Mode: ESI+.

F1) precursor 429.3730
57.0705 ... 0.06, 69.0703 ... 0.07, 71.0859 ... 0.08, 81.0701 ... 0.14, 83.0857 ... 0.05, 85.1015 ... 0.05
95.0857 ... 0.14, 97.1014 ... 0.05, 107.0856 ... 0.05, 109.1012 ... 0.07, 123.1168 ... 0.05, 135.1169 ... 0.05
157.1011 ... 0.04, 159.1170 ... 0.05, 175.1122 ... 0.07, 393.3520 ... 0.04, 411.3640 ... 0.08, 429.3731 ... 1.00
C29H49O2+; most likely C29H48O2 as [M+H]+. No structure assigned. Class: Steroids and steroid derivatives. Estimated probability 0.97. Eluted at 354 s.
Structure candidates for C29H48O2 [M+H]+, most likely first: CCC(CCC(C)C1CCC2C3C(=O)C=C4CC(O)CCC4(C)C3CCC12C)C(C)C 0.46 | Stigmastane-3,6-dione, CCC(CCC(C)C1CCC2C3CC(=O)C4CC(=O)CCC4(C)C3CCC12C)C(C)C 0.08 | CCC(CCC(C)C1CCC2C3C(C=O)=C4CC(O)CCC4(C)C3CCC12C)C(C)C 0.04 | CCC(CCC(C)C1CCC2C3C(=O)C(=O)C4CCCCC4(C)C3CCC12C)C(C)C 0.03 | other 0.39
Peaks: m/z 429.3731 C29H49O2+ (precursor) | m/z 411.3640 C29H47O+ (H2O lost) | m/z 393.3520 C29H45+ (2 H2O lost) | m/z 175.1122 C12H15O+ | m/z 159.1170 C12H15+ | m/z 157.1011 C12H13+ | m/z 135.1169 C10H15+ | m/z 123.1168 C9H15+ | m/z 109.1012 C8H13+ | m/z 107.0856 C8H11+ | m/z 97.1014 C7H13+ | m/z 95.0857 C7H11+ | m/z 85.1015 C6H13+ | m/z 83.0857 C6H11+ | m/z 81.0701 C6H9+ | m/z 71.0859 C5H11+ | m/z 69.0703 C5H9+ | m/z 57.0705 C4H9+

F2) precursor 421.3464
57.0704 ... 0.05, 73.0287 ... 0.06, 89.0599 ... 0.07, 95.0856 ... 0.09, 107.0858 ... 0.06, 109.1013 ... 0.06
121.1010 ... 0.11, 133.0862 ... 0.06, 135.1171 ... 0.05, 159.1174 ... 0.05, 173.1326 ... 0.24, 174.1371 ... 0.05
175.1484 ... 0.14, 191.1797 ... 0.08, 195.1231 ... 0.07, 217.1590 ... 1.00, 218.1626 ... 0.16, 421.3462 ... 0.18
Ion formula C30H45O+; adduct and structure open. Estimated probability 0.98. Eluted at 356 s.
Peaks: m/z 421.3462 C30H45O+ (precursor) | m/z 217.1590 C15H21O+ | m/z 191.1797 C14H23+ | m/z 175.1484 C13H19+ | m/z 173.1326 C13H17+ | m/z 159.1174 C12H15+ | m/z 135.1171 C10H15+ | m/z 121.1010 C9H13+ | m/z 109.1013 C8H13+ | m/z 107.0858 C8H11+ | m/z 95.0856 C7H11+ | m/z 57.0704 C4H9+

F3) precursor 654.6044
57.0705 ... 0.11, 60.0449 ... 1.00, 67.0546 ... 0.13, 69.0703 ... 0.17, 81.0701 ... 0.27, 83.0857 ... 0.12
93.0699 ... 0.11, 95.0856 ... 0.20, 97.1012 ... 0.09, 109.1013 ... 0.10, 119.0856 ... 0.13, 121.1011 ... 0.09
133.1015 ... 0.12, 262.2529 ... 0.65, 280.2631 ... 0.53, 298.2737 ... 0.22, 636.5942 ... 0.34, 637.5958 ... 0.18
Ion formula C40H80NO5+; adduct and structure open. Class: Sphingolipids. Estimated probability 1.00. Eluted at 356 s.
Peaks: m/z 636.5942 C40H78NO4+ (H2O lost) | m/z 298.2737 C18H36NO2+ | m/z 280.2631 C18H34NO+ | m/z 262.2529 C18H32N+ | m/z 133.1015 C10H13+ | m/z 121.1011 C9H13+ | m/z 119.0856 C9H11+ | m/z 109.1013 C8H13+ | m/z 97.1012 C7H13+ | m/z 95.0856 C7H11+ | m/z 93.0699 C7H9+ | m/z 83.0857 C6H11+ | m/z 81.0701 C6H9+ | m/z 69.0703 C5H9+ | m/z 67.0546 C5H7+ | m/z 60.0449 C2H6NO+ | m/z 57.0705 C4H9+

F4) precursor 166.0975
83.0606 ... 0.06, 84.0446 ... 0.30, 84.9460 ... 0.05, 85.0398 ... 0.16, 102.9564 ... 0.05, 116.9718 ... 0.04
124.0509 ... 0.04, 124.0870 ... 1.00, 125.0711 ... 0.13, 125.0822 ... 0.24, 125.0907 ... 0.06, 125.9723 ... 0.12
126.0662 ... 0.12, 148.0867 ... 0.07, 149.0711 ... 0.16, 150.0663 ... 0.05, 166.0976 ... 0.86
Ion formula C8H12N3O+; adduct and structure open. Estimated probability 1.00. Eluted at 363 s.
Peaks: m/z 166.0976 C8H12N3O+ (precursor) | m/z 150.0663 C7H8N3O+ (CH4 lost) | m/z 149.0711 C8H9N2O+ (NH3 lost) | m/z 148.0867 C8H10N3+ (H2O lost) | m/z 126.0662 C5H8N3O+ (C3H4 lost) | m/z 125.0711 C6H9N2O+ (C2H3N lost) | m/z 124.0870 C6H10N3+ (C2H2O lost) | m/z 124.0509 C5H6N3O+ (C3H6 lost) | m/z 85.0398 C3H5N2O+ (C5H7N lost) | m/z 84.0446 C4H6NO+ (C4H6N2 lost) | m/z 83.0606 C4H7N2+ (C4H5NO lost)

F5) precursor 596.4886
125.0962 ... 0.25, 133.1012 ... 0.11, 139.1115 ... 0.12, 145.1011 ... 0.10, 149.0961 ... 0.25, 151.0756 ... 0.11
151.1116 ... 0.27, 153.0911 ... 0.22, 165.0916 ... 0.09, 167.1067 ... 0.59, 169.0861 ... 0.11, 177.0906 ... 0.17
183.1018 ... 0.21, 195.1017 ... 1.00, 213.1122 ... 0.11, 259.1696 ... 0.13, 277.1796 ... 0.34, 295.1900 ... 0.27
C35H66NO6+; most likely C35H62O6 as [M+NH4]+. No structure assigned. Estimated probability 0.95. Eluted at 367 s.
Peaks: m/z 295.1900 C17H27O4+ | m/z 277.1796 C17H25O3+ | m/z 259.1696 C17H23O2+ | m/z 213.1122 C11H17O4+ | m/z 195.1017 C11H15O3+ | m/z 183.1018 C10H15O3+ | m/z 177.0906 C11H13O2+ | m/z 169.0861 C9H13O3+ | m/z 167.1067 C10H15O2+ | m/z 165.0916 C10H13O2+ | m/z 153.0911 C9H13O2+ | m/z 151.1116 C10H15O+ | m/z 151.0756 C9H11O2+ | m/z 149.0961 C10H13O+ | m/z 145.1011 C11H13+ | m/z 139.1115 C9H15O+ | m/z 133.1012 C10H13+ | m/z 125.0962 C8H13O+

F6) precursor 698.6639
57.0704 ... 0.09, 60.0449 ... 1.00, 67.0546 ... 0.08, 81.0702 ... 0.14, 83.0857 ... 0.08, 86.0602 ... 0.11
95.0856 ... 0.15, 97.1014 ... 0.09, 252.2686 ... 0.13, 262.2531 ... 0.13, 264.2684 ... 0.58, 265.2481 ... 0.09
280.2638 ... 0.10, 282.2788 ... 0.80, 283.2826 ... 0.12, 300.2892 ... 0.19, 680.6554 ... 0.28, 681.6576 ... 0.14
Ion formula C43H88NO5+; adduct and structure open. Class: Sphingolipids. Estimated probability 1.00. Eluted at 369 s.
Peaks: m/z 680.6554 C43H86NO4+ (H2O lost) | m/z 300.2892 C18H38NO2+ | m/z 282.2788 C18H36NO+ | m/z 280.2638 C18H34NO+ | m/z 264.2684 C18H34N+ | m/z 262.2531 C18H32N+ | m/z 252.2686 C17H34N+ | m/z 97.1014 C7H13+ | m/z 95.0856 C7H11+ | m/z 86.0602 C4H8NO+ | m/z 83.0857 C6H11+ | m/z 81.0702 C6H9+ | m/z 67.0546 C5H7+ | m/z 60.0449 C2H6NO+ | m/z 57.0704 C4H9+

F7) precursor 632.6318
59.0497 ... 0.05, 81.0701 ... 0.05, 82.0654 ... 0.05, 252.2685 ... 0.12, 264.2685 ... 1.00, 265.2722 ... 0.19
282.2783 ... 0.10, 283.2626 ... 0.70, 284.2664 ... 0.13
Cer 18:1;O2/24:0, C42H83NO3, [M+H-H2O]+; ceramide by its class-specific fragments. Eluted at 372 s.
Peaks: m/z 283.2626 C18H35O2+ | m/z 282.2783 C18H36NO+ | m/z 264.2685 C18H34N+ | m/z 252.2685 C17H34N+ | m/z 82.0654 C5H8N+ | m/z 81.0701 C6H9+ | m/z 59.0497 C3H7O+

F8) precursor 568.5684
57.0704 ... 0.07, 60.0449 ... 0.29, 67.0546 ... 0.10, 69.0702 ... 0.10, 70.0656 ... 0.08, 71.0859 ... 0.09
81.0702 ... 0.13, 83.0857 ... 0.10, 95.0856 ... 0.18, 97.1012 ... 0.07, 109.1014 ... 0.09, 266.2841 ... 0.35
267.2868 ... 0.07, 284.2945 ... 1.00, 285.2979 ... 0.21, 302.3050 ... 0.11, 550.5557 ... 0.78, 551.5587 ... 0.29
[M+H]+ of C36H73NO3. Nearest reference: Cer 36:0;O2; the fit is partial. Class: ceramide. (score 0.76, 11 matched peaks). Eluted at 373 s.
Peaks: m/z 550.5557 C36H72NO2+ (H2O lost) | m/z 302.3050 C18H40NO2+ | m/z 284.2945 C18H38NO+ | m/z 266.2841 C18H36N+ | m/z 109.1014 C8H13+ | m/z 97.1012 C7H13+ | m/z 95.0856 C7H11+

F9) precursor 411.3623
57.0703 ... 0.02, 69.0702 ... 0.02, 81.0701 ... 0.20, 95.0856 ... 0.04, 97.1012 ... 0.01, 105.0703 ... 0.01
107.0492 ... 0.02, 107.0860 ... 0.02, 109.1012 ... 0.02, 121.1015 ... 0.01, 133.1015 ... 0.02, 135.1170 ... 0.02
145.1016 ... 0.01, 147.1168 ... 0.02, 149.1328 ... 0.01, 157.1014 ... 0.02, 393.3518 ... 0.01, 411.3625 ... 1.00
Ion formula C29H47O+; adduct and structure open. Class: Steroids and steroid derivatives. Estimated probability 0.99. Eluted at 374 s.
Peaks: m/z 411.3625 C29H47O+ (precursor) | m/z 393.3518 C29H45+ (H2O lost) | m/z 157.1014 C12H13+ | m/z 149.1328 C11H17+ | m/z 147.1168 C11H15+ | m/z 145.1016 C11H13+ | m/z 135.1170 C10H15+ | m/z 133.1015 C10H13+ | m/z 121.1015 C9H13+ | m/z 109.1012 C8H13+ | m/z 107.0860 C8H11+ | m/z 107.0492 C7H7O+ | m/z 105.0703 C8H9+ | m/z 97.1012 C7H13+ | m/z 95.0856 C7H11+ | m/z 81.0701 C6H9+ | m/z 69.0702 C5H9+ | m/z 57.0703 C4H9+

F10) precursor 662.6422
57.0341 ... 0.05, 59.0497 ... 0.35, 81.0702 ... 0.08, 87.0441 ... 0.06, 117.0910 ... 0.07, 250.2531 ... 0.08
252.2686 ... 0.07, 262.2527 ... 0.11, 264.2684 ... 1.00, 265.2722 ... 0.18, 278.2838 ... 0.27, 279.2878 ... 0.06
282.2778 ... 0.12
Head-group and chain ions give ceramide: Cer 18:1;O2/25:1, C43H83NO3, [M+H]+. Double-bond positions are not determined. Eluted at 375 s.
Peaks: m/z 282.2778 C18H36NO+ | m/z 278.2838 C19H36N+ | m/z 264.2684 C18H34N+ | m/z 262.2527 C18H32N+ | m/z 252.2686 C17H34N+ | m/z 250.2531 C17H32N+ | m/z 117.0910 C6H13O2+ | m/z 87.0441 C4H7O2+ | m/z 81.0702 C6H9+ | m/z 59.0497 C3H7O+ | m/z 57.0341 C3H5O+

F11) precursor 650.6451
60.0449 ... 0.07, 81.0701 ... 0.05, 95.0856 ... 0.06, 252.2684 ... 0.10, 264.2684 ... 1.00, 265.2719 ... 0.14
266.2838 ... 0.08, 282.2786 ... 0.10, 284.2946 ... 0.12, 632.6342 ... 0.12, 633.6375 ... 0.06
Fragments are those of a ceramide. Mass fits Cer 18:1;O2/24:0, C42H83NO3, as [M+H]+. Eluted at 376 s.
Peaks: m/z 632.6342 C42H82NO2+ (H2O lost) | m/z 284.2946 C18H38NO+ | m/z 282.2786 C18H36NO+ | m/z 266.2838 C18H36N+ | m/z 264.2684 C18H34N+ | m/z 252.2684 C17H34N+ | m/z 95.0856 C7H11+ | m/z 81.0701 C6H9+ | m/z 60.0449 C2H6NO+

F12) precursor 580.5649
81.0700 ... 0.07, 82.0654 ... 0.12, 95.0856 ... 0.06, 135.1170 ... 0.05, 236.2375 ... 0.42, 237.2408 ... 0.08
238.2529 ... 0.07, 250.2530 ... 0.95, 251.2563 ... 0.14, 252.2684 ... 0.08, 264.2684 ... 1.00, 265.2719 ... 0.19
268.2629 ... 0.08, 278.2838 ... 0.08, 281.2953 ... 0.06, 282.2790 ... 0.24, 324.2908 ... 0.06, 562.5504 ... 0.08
Fragments are those of a ceramide. Mass fits Cer 37:1;O2, C37H73NO3, as [M+H]+. Only the total of carbons and double bonds is known. Eluted at 377 s.
Peaks: m/z 324.2908 C20H38NO2+ | m/z 282.2790 C18H36NO+ | m/z 278.2838 C19H36N+ | m/z 268.2629 C17H34NO+ | m/z 264.2684 C18H34N+ | m/z 252.2684 C17H34N+ | m/z 250.2530 C17H32N+ | m/z 238.2529 C16H32N+ | m/z 236.2375 C16H30N+ | m/z 135.1170 C10H15+ | m/z 95.0856 C7H11+ | m/z 82.0654 C5H8N+ | m/z 81.0700 C6H9+

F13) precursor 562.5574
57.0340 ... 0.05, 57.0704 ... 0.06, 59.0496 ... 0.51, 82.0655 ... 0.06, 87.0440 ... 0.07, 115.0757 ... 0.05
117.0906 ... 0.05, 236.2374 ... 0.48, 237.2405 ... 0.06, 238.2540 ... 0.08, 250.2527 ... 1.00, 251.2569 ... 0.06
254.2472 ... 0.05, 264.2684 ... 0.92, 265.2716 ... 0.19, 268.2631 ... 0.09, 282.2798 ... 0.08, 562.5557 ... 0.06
ceramide; Cer 37:1;O2; C37H73NO3; [M+H-H2O]+. Eluted at 380 s.
Peaks: m/z 562.5557 C37H72NO2+ (precursor) | m/z 282.2798 C18H36NO+ | m/z 268.2631 C17H34NO+ | m/z 264.2684 C18H34N+ | m/z 254.2472 C16H32NO+ | m/z 250.2527 C17H32N+ | m/z 238.2540 C16H32N+ | m/z 236.2374 C16H30N+ | m/z 117.0906 C6H13O2+ | m/z 115.0757 C6H11O2+ | m/z 87.0440 C4H7O2+ | m/z 82.0655 C5H8N+ | m/z 59.0496 C3H7O+ | m/z 57.0704 C4H9+ | m/z 57.0340 C3H5O+

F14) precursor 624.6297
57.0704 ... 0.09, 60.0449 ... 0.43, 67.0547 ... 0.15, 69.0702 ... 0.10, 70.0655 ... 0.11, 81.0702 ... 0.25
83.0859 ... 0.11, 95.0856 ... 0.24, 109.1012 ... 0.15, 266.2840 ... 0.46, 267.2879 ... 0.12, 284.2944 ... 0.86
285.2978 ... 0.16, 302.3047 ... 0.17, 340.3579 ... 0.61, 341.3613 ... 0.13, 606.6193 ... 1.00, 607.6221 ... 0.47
C40H81NO3, [M+H]+: Cer 40:0;O2 or an isomer (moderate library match). Sum composition; the individual chains are not resolved. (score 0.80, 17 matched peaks). Eluted at 382 s.
Peaks: m/z 606.6193 C40H80NO2+ (H2O lost) | m/z 340.3579 C22H46NO+ | m/z 302.3047 C18H40NO2+ | m/z 284.2944 C18H38NO+ | m/z 266.2840 C18H36N+ | m/z 109.1012 C8H13+ | m/z 95.0856 C7H11+

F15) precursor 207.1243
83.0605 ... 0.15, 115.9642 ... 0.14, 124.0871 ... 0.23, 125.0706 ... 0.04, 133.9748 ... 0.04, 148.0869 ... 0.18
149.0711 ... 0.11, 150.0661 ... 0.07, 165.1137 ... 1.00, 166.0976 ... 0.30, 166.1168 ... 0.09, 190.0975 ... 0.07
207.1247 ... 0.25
Ion formula C10H15N4O+; adduct and structure open. Estimated probability 1.00. Eluted at 384 s.
Peaks: m/z 207.1247 C10H15N4O+ (precursor) | m/z 190.0975 C10H12N3O+ (NH3 lost) | m/z 166.0976 C8H12N3O+ (C2H3N lost) | m/z 165.1137 C8H13N4+ (C2H2O lost) | m/z 150.0661 C7H8N3O+ (C3H7N lost) | m/z 149.0711 C8H9N2O+ (C2H6N2 lost) | m/z 148.0869 C8H10N3+ (C2H5NO lost) | m/z 125.0706 C6H9N2O+ (C4H6N2 lost) | m/z 124.0871 C6H10N3+ (C4H5NO lost) | m/z 83.0605 C4H7N2+

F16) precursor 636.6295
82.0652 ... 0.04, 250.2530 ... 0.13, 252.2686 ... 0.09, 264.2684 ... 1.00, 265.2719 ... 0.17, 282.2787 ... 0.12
Head-group and chain ions give ceramide: Cer 18:1;O2/23:0, C41H81NO3, [M+H]+. Eluted at 385 s.
Peaks: m/z 282.2787 C18H36NO+ | m/z 264.2684 C18H34N+ | m/z 252.2686 C17H34N+ | m/z 250.2530 C17H32N+ | m/z 82.0652 C5H8N+

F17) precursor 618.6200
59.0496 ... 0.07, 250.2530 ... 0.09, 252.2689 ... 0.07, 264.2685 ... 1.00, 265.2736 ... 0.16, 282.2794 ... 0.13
Head-group and chain ions give ceramide: Cer 18:1;O2/23:0, C41H81NO3, [M+H-H2O]+. Double-bond positions are not determined. Eluted at 385 s.
Peaks: m/z 282.2794 C18H36NO+ | m/z 264.2685 C18H34N+ | m/z 252.2689 C17H34N+ | m/z 250.2530 C17H32N+ | m/z 59.0496 C3H7O+

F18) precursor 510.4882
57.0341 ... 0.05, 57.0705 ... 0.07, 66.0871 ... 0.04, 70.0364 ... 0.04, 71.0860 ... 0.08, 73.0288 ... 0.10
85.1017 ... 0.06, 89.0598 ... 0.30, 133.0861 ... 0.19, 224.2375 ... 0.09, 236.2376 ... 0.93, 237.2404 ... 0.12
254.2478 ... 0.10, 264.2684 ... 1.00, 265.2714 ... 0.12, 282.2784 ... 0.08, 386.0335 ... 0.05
Level 3: Cer 32:1;O2 | C32H63NO3 | [M+H]+. Only the total of carbons and double bonds is known. Eluted at 387 s.
Peaks: m/z 282.2784 C18H36NO+ | m/z 264.2684 C18H34N+ | m/z 254.2478 C16H32NO+ | m/z 236.2376 C16H30N+ | m/z 224.2375 C15H30N+ | m/z 85.1017 C6H13+ | m/z 73.0288 C3H5O2+ | m/z 71.0860 C5H11+ | m/z 57.0705 C4H9+ | m/z 57.0341 C3H5O+

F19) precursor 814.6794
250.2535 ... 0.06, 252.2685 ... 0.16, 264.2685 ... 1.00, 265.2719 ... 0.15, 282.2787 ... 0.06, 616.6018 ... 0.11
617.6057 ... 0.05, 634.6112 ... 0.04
Lipid HexCer 41:1;O3 (C47H91NO9, [M+H]+); chains and positions are not fixed. Estimated probability 0.95. Eluted at 395 s.
Peaks: m/z 634.6112 C41H80NO3+ | m/z 616.6018 C41H78NO2+ | m/z 282.2787 C18H36NO+ | m/z 264.2685 C18H34N+ | m/z 252.2685 C17H34N+ | m/z 250.2535 C17H32N+

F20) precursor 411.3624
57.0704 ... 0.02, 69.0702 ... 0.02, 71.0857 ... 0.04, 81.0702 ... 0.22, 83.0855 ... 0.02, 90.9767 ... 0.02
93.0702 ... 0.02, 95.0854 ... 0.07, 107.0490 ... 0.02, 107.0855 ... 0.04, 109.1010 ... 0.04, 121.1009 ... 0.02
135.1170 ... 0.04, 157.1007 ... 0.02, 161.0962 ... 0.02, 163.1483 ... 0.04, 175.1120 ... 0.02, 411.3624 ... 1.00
Ion formula C29H47O+; adduct and structure open. Estimated probability 0.91. Eluted at 403 s.
Structure candidates for C29H46O [M+H]+, most likely first: CCC(C=CC(C)C1CCC2C3CC(=O)C4=CCCCC4(C)C3CCC12C)C(C)C 0.11 | CCC(C=CC(C)C1CCC2C3CC(=O)C45CC4CCC5(C)C3CCC12C)C(C)C 0.08 | CCC(CCC(C)C1CCC2C3CC=C4CC(=O)C=CC4(C)C3CCC12C)C(C)C 0.05 | CCC(CCC(C)C1CCC2C3CC(=O)C4=CC=CCC4(C)C3CCC12C)C(C)C 0.04 | CC(C)=C1C(C)C1CC(C)C1CCC2C3CC=C4CC(O)CCC4(C)C3CCC12C 0.04 | other 0.68
Peaks: m/z 411.3624 C29H47O+ (precursor) | m/z 175.1120 C12H15O+ | m/z 163.1483 C12H19+ | m/z 161.0962 C11H13O+ | m/z 157.1007 C12H13+ | m/z 135.1170 C10H15+ | m/z 121.1009 C9H13+ | m/z 109.1010 C8H13+ | m/z 107.0855 C8H11+ | m/z 107.0490 C7H7O+ | m/z 95.0854 C7H11+ | m/z 93.0702 C7H9+ | m/z 83.0855 C6H11+ | m/z 81.0702 C6H9+ | m/z 71.0857 C5H11+ | m/z 69.0702 C5H9+ | m/z 57.0704 C4H9+

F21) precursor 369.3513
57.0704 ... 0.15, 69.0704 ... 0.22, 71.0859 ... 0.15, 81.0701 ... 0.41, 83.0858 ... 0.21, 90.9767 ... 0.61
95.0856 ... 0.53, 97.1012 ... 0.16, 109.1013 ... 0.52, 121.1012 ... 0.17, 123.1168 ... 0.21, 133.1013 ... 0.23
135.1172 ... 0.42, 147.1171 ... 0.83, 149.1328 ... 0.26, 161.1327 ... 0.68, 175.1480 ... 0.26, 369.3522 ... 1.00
Ion formula C27H45+; adduct and structure open. Class: Steroids and steroid derivatives. Estimated probability 1.00. Eluted at 404 s.
Peaks: m/z 369.3522 C27H45+ (precursor) | m/z 175.1480 C13H19+ | m/z 161.1327 C12H17+ | m/z 149.1328 C11H17+ | m/z 147.1171 C11H15+ | m/z 135.1172 C10H15+ | m/z 133.1013 C10H13+ | m/z 123.1168 C9H15+ | m/z 121.1012 C9H13+ | m/z 109.1013 C8H13+ | m/z 97.1012 C7H13+ | m/z 95.0856 C7H11+ | m/z 83.0858 C6H11+ | m/z 81.0701 C6H9+ | m/z 71.0859 C5H11+ | m/z 69.0704 C5H9+ | m/z 57.0704 C4H9+

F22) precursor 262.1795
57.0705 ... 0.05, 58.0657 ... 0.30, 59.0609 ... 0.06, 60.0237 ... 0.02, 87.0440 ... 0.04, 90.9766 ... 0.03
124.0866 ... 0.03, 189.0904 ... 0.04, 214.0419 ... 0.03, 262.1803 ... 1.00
Ion formula C16H24NO2+; adduct and structure open. Estimated probability 1.00. Eluted at 410 s.
Peaks: m/z 262.1803 C16H24NO2+ (precursor) | m/z 189.0904 C12H13O2+ (C4H11N lost) | m/z 87.0440 C4H7O2+ | m/z 58.0657 C3H8N+ | m/z 57.0705 C4H9+

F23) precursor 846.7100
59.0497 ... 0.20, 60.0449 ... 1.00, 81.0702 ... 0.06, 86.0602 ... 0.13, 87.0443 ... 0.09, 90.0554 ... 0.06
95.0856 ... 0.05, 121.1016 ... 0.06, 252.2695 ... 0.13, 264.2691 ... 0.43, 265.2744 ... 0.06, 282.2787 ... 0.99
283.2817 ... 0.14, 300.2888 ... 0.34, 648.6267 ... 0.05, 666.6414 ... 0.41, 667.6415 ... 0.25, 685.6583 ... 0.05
C48H96NO10+; most likely C48H95NO10 as [M+H]+. No structure assigned. Estimated probability 0.94. Eluted at 412 s.
Peaks: m/z 667.6415 C46H83O2+ | m/z 666.6414 C42H84NO4+ | m/z 648.6267 C42H82NO3+ | m/z 300.2888 C18H38NO2+ | m/z 282.2787 C18H36NO+ | m/z 264.2691 C18H34N+ | m/z 252.2695 C17H34N+ | m/z 121.1016 C9H13+ | m/z 95.0856 C7H11+ | m/z 90.0554 C3H8NO2+ | m/z 87.0443 C4H7O2+ | m/z 86.0602 C4H8NO+ | m/z 81.0702 C6H9+ | m/z 60.0449 C2H6NO+ | m/z 59.0497 C3H7O+

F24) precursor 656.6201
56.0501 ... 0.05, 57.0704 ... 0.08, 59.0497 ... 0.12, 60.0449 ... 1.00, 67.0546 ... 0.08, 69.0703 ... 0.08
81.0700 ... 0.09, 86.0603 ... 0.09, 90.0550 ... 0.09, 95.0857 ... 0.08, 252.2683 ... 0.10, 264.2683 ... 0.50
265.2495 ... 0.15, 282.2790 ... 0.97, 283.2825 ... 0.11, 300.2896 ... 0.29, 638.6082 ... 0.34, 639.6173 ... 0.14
Ion formula C40H82NO5+; adduct and structure open. Class: Sphingolipids. Estimated probability 1.00. Eluted at 413 s.
Peaks: m/z 638.6082 C40H80NO4+ (H2O lost) | m/z 300.2896 C18H38NO2+ | m/z 282.2790 C18H36NO+ | m/z 264.2683 C18H34N+ | m/z 252.2683 C17H34N+ | m/z 95.0857 C7H11+ | m/z 90.0550 C3H8NO2+ | m/z 86.0603 C4H8NO+ | m/z 81.0700 C6H9+ | m/z 69.0703 C5H9+ | m/z 67.0546 C5H7+ | m/z 60.0449 C2H6NO+ | m/z 59.0497 C3H7O+ | m/z 57.0704 C4H9+ | m/z 56.0501 C3H6N+

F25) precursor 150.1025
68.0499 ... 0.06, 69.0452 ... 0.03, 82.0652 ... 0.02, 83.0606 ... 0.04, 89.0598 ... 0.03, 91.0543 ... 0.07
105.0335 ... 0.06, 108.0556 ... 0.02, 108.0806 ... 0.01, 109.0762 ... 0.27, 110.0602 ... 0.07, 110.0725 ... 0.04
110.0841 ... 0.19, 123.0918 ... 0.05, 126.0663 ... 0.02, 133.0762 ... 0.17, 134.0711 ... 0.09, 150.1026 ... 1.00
Ion formula C8H12N3+; adduct and structure open. Estimated probability 1.00. Eluted at 414 s.
Peaks: m/z 150.1026 C8H12N3+ (precursor) | m/z 134.0711 C7H8N3+ (CH4 lost) | m/z 133.0762 C8H9N2+ (NH3 lost) | m/z 123.0918 C7H11N2+ (HCN lost) | m/z 109.0762 C6H9N2+ (C2H3N lost) | m/z 108.0806 C7H10N+ (CH2N2 lost) | m/z 108.0556 C5H6N3+ (C3H6 lost) | m/z 91.0543 C7H7+ (CH5N3 lost) | m/z 83.0606 C4H7N2+ (C4H5N lost) | m/z 82.0652 C5H8N+ (C3H4N2 lost) | m/z 69.0452 C3H5N2+ (C5H7N lost) | m/z 68.0499 C4H6N+ (C4H6N2 lost)

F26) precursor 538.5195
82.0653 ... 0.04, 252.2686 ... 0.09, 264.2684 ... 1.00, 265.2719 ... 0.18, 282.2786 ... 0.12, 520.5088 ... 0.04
Head-group and chain ions give ceramide: Cer 18:1;O2/16:0, C34H67NO3, [M+H]+. Double-bond positions are not determined. Eluted at 421 s.
Peaks: m/z 520.5088 C34H66NO2+ (H2O lost) | m/z 282.2786 C18H36NO+ | m/z 264.2684 C18H34N+ | m/z 252.2686 C17H34N+ | m/z 82.0653 C5H8N+

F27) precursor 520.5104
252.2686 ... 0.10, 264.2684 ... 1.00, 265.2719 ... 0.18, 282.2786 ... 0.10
ceramide; Cer 18:1;O2/16:0; C34H67NO3; [M+H-H2O]+. Eluted at 421 s.
Peaks: m/z 282.2786 C18H36NO+ | m/z 264.2684 C18H34N+ | m/z 252.2686 C17H34N+

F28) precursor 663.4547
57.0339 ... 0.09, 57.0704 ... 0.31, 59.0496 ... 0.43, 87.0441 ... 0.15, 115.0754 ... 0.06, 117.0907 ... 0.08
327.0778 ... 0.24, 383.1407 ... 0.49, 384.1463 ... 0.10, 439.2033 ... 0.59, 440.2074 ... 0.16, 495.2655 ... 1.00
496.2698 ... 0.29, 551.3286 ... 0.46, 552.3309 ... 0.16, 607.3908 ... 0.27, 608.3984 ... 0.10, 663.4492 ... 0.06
C42H63O4P, [M+H]+: Tris(2,4-di-tert-butylphenyl)phosphate or an isomer (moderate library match). CC(C)(C)c1ccc(OP(=O)(Oc2ccc(C(C)(C)C)cc2C(C)(C)C)Oc2ccc(C(C)(C)C)cc2C(C)(C)C)c(C(C)(C)C)c1. Compound class: Organic phosphoric acids and derivatives. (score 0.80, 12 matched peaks). Eluted at 432 s.
Peaks: m/z 663.4492 C42H64O4P+ (precursor) | m/z 607.3908 C38H56O4P+ (C4H8 lost) | m/z 551.3286 C34H48O4P+ | m/z 495.2655 C30H40O4P+ | m/z 439.2033 C26H32O4P+ | m/z 383.1407 C22H24O4P+ | m/z 327.0778 C18H16O4P+

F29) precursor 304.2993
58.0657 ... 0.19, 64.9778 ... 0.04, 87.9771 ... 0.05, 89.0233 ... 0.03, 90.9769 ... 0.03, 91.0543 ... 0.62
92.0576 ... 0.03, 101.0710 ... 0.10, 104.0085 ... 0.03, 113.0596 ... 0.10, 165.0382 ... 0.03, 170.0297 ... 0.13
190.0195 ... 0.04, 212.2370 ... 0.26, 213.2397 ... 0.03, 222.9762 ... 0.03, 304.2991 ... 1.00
Benzododecinium, CCCCCCCCCCCC[N+](C)(C)Cc1ccccc1 or a close isomer (C21H38N, [M]+). Class: Benzene and substituted derivatives. Estimated probability 0.95. Eluted at 437 s.
Structure candidates for C21H38N [M]+, most likely first: Benzododecinium, CCCCCCCCCCCC[N+](C)(C)Cc1ccccc1 0.95 | other 0.05
Peaks: m/z 304.2991 C21H38N+ (precursor) | m/z 212.2370 C14H30N+ (C7H8 lost) | m/z 91.0543 C7H7+ | m/z 58.0657 C3H8N+

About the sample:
Organism: Homo sapiens
Acquired on: Q Exactive
This injection: time: day 4; material: feces; method: C18 reverse phase, positive ESI, Q Exactive; extract: ethanol-water (9:1)
Accession: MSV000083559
